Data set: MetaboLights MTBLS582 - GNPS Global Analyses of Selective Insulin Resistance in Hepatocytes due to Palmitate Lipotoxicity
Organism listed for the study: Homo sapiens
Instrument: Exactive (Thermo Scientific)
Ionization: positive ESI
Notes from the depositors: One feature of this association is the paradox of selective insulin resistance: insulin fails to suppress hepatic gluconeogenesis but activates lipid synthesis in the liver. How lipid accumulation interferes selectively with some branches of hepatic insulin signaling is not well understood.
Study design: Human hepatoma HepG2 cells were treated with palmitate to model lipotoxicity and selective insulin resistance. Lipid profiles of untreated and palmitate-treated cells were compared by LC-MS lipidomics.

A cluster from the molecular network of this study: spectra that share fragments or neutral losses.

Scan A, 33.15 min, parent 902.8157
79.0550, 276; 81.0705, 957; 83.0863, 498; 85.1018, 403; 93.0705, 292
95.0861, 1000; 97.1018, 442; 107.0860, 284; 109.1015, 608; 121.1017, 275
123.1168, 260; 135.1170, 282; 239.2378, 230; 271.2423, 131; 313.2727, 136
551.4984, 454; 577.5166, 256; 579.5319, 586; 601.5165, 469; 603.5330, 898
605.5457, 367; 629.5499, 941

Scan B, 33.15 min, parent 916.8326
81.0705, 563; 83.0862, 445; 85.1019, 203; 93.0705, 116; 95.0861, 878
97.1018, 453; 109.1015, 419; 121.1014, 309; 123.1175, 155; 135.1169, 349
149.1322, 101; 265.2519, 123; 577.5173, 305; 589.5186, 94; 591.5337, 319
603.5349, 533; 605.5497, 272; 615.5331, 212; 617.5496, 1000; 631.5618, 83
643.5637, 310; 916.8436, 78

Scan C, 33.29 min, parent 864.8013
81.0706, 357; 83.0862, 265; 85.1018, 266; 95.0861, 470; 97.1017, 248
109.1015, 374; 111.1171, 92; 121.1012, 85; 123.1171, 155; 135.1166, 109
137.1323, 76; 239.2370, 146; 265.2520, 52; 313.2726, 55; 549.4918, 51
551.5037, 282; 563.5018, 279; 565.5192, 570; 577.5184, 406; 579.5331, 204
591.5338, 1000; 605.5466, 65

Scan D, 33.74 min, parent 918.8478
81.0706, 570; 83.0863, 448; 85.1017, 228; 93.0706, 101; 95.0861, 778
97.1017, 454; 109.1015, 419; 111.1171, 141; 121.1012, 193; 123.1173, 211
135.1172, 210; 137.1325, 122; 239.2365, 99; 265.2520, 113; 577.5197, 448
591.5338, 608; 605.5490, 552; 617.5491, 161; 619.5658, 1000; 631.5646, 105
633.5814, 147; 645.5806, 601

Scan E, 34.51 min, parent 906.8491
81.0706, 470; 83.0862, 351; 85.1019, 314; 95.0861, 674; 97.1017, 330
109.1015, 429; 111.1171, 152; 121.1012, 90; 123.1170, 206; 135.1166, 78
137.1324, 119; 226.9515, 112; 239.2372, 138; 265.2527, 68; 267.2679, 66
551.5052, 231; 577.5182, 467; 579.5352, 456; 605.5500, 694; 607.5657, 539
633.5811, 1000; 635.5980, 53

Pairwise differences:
D = E +C (11.9987)
D = B +H2 (2.0152)
E = C +C3H6 (42.0478)
E = A +H4 (4.0333)

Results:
D: triacylglycerol; TG 55:2; C58H108O6; [M+NH4]+.
E: Level 3: TG 54:1 | C57H108O6 | [M+NH4]+. Only the total of carbons and double bonds is known.
B: Lipid: TG 55:3 (C58H106O6, [M+NH4]+). Sum composition; the individual chains are not resolved.
C: triacylglycerol; TG 51:1; C54H102O6; [M+NH4]+. Sum composition; the individual chains are not resolved.
A: Likely formula C57H104O6 ([M+NH4]+, ion C57H108NO6+). Class: Glycerolipids.
